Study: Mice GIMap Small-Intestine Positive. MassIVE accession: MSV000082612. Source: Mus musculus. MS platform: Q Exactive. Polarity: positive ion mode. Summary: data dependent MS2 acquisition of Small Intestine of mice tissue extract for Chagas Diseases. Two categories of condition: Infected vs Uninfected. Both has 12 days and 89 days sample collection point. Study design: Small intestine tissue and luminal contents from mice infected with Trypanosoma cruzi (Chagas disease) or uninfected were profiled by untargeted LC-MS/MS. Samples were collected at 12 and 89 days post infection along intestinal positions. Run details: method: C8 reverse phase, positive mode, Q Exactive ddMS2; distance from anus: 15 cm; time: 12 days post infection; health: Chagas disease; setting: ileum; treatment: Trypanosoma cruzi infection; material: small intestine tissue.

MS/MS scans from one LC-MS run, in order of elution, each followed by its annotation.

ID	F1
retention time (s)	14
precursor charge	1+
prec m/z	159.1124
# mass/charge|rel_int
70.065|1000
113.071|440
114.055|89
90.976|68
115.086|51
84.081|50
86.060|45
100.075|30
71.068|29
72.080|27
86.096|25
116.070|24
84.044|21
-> The ion is C7H15N2O2+. (p = 0.92).
Peaks:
  70.065 C4H8N+ (loss of C3H7NO2)
  84.081 C5H10N+ (loss of C2H5NO2)
  86.060 C4H8NO+ (loss of C3H7NO)
  113.071 C5H9N2O+ (loss of C2H6O)
  114.055 C5H8NO2+ (loss of C2H7N)
  115.086 C5H11N2O+ (loss of C2H4O)

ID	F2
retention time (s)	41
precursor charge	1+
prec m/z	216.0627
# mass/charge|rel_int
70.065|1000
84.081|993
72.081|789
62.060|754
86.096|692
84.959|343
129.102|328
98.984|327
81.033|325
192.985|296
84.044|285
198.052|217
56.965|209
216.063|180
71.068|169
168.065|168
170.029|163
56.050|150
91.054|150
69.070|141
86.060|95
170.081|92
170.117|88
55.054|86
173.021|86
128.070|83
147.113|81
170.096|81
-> The ion is C5H15NO6P+. (p = 0.99).
Peaks:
  55.054 C4H7+
  56.050 C3H6N+
  62.060 C2H8NO+
  69.070 C5H9+
  70.065 C4H8N+
  72.081 C4H10N+
  81.033 C5H5O+
  84.044 C4H6NO+
  84.081 C5H10N+
  86.060 C4H8NO+
  86.096 C5H12N+
  98.984 H4O4P+
  173.021 C3H10O6P+ (loss of C2H5N)
  198.052 C5H13NO5P+ (loss of H2O)
  216.063 C5H15NO6P+ (precursor)

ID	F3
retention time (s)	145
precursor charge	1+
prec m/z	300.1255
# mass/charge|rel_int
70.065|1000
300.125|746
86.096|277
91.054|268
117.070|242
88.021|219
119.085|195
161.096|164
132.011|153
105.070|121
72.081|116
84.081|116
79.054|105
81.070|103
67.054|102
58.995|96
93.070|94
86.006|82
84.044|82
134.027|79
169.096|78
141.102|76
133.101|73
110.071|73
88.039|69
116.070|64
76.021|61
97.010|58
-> Best formula C14H21NO4S as [M+H]+; not identified further.
Peaks:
  58.995 C2H3S+
  67.054 C5H7+
  70.065 C4H8N+
  72.081 C4H10N+
  76.021 C2H6NS+
  79.054 C6H7+
  81.070 C6H9+
  84.044 C4H6NO+
  84.081 C5H10N+
  86.006 C3H4NS+
  86.096 C5H12N+
  88.021 C3H6NS+
  88.039 C3H6NO2+
  91.054 C7H7+
  93.070 C7H9+
  97.010 C5H5S+
  105.070 C8H9+
  116.070 C5H10NO2+
  117.070 C9H9+
  119.085 C9H11+
  132.011 C4H6NO2S+
  133.101 C10H13+
  134.027 C4H8NO2S+
  161.096 C11H13O+
  300.125 C14H22NO4S+ (precursor)

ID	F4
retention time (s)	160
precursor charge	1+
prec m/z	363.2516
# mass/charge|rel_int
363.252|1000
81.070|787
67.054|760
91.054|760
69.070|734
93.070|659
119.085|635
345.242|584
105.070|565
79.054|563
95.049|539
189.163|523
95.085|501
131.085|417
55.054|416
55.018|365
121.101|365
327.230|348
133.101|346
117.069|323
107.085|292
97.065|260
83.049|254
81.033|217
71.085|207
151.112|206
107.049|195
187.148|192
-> The ion is C22H35O4+. (p = 1.00).
Peaks:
  55.018 C3H3O+
  55.054 C4H7+
  67.054 C5H7+
  69.070 C5H9+
  71.085 C5H11+
  79.054 C6H7+
  81.033 C5H5O+
  81.070 C6H9+
  83.049 C5H7O+
  91.054 C7H7+
  93.070 C7H9+
  95.049 C6H7O+
  95.085 C7H11+
  97.065 C6H9O+
  105.070 C8H9+
  107.049 C7H7O+
  107.085 C8H11+
  117.069 C9H9+
  119.085 C9H11+
  121.101 C9H13+
  131.085 C10H11+
  133.101 C10H13+
  151.112 C10H15O+
  187.148 C14H19+
  189.163 C14H21+
  327.230 C22H31O2+ (loss of 2 H2O)
  345.242 C22H33O3+ (loss of H2O)
  363.252 C22H35O4+ (precursor)

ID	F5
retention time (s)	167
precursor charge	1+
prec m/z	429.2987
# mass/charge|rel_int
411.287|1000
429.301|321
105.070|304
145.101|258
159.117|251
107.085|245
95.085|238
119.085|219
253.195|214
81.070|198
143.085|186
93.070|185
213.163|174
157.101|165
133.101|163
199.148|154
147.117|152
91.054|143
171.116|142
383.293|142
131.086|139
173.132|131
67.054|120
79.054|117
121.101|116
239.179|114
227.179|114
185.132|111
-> The ion is C27H41O4+. (p = 1.00).
Peaks:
  67.054 C5H7+
  79.054 C6H7+
  81.070 C6H9+
  91.054 C7H7+
  93.070 C7H9+
  95.085 C7H11+
  105.070 C8H9+
  107.085 C8H11+
  119.085 C9H11+
  121.101 C9H13+
  131.086 C10H11+
  133.101 C10H13+
  143.085 C11H11+
  145.101 C11H13+
  147.117 C11H15+
  157.101 C12H13+
  159.117 C12H15+
  171.116 C13H15+
  173.132 C13H17+
  185.132 C14H17+
  199.148 C15H19+
  213.163 C16H21+
  227.179 C17H23+
  239.179 C18H23+
  253.195 C19H25+
  383.293 C26H39O2+ (loss of CH2O2)
  411.287 C27H39O3+ (loss of H2O)
  429.301 C27H41O4+ (precursor)

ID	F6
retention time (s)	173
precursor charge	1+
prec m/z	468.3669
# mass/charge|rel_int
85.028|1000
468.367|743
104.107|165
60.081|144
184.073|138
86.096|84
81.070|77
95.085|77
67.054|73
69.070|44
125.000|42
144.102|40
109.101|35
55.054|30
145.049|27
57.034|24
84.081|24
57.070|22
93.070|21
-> Lipid: CAR 20:2;O (C27H49NO5, [M+H]+).
Peaks:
  60.081 C3H10N+
  67.054 C5H7+
  69.070 C5H9+
  81.070 C6H9+
  85.028 C4H5O2+
  86.096 C5H12N+
  95.085 C7H11+
  104.107 C5H14NO+
  184.073 C9H12O4+•
  468.367 C27H50NO5+ (precursor)

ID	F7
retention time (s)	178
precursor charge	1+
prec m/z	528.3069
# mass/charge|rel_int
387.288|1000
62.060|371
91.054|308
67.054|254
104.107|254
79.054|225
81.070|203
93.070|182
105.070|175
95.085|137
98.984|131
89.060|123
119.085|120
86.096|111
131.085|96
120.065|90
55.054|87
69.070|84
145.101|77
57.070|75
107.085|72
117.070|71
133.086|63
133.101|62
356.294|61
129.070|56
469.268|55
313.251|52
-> Fragments are those of a lysophosphatidylethanolamine. Mass fits LPE 22:5, C27H46NO7P, as [M+H]+.
Peaks:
  55.054 C4H7+
  57.070 C4H9+
  62.060 C2H8NO+
  67.054 C5H7+
  69.070 C5H9+
  79.054 C6H7+
  81.070 C6H9+
  91.054 C7H7+
  93.070 C7H9+
  95.085 C7H11+
  98.984 H4O4P+
  105.070 C8H9+
  107.085 C8H11+
  117.070 C9H9+
  119.085 C9H11+
  120.065 C4H10NO3+
  129.070 C10H9+
  131.085 C10H11+
  133.101 C10H13+
  145.101 C11H13+
  313.251 C22H33O+
  356.294 C24H38NO+
  387.288 C25H39O3+

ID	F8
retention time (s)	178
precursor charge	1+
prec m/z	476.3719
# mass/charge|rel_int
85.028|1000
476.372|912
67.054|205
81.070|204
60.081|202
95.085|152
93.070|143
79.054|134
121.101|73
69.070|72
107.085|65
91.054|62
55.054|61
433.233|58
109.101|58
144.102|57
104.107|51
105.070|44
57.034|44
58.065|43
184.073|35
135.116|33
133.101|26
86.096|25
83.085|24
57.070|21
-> The ion is C29H50NO4+. Class: Fatty Acyls. (p = 1.00).
Peaks:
  55.054 C4H7+
  57.034 C3H5O+
  58.065 C3H8N+
  60.081 C3H10N+
  67.054 C5H7+
  69.070 C5H9+
  79.054 C6H7+
  81.070 C6H9+
  85.028 C4H5O2+
  91.054 C7H7+
  93.070 C7H9+
  95.085 C7H11+
  104.107 C5H14NO+
  105.070 C8H9+
  107.085 C8H11+
  109.101 C8H13+
  121.101 C9H13+
  144.102 C7H14NO2+
  476.372 C29H50NO4+ (precursor)

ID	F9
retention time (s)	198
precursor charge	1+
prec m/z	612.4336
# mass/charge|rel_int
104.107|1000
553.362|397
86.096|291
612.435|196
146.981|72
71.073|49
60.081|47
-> The ion is C32H64NNaO6P+. Class: Glycerophospholipids. Another ion of the same compound would help confirm this. (p = 0.95).
Peaks:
  60.081 C3H10N+
  86.096 C5H12N+
  104.107 C5H14NO+
  146.981 C2H5NaO4P+
  553.362 C29H55NaO6P+ (loss of C3H9N)
  612.435 C32H64NNaO6P+ (precursor)

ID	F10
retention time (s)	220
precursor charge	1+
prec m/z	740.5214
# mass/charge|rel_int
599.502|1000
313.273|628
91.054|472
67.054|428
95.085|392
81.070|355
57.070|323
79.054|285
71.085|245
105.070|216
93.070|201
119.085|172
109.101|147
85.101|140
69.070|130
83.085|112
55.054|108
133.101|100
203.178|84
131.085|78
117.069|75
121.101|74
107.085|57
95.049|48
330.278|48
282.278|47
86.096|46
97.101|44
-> PE 36:4, C41H74NO8P, [M+H]+; phosphatidylethanolamine by its class-specific fragments. Only the total of carbons and double bonds is known.
Peaks:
  55.054 C4H7+
  57.070 C4H9+
  67.054 C5H7+
  69.070 C5H9+
  71.085 C5H11+
  79.054 C6H7+
  81.070 C6H9+
  83.085 C6H11+
  85.101 C6H13+
  91.054 C7H7+
  93.070 C7H9+
  95.049 C6H7O+
  95.085 C7H11+
  97.101 C7H13+
  105.070 C8H9+
  107.085 C8H11+
  109.101 C8H13+
  117.069 C9H9+
  119.085 C9H11+
  121.101 C9H13+
  131.085 C10H11+
  133.101 C10H13+
  203.178 C15H23+
  282.278 C18H36NO+
  313.273 C19H37O3+
  330.278 C22H36NO+
  599.502 C39H67O4+
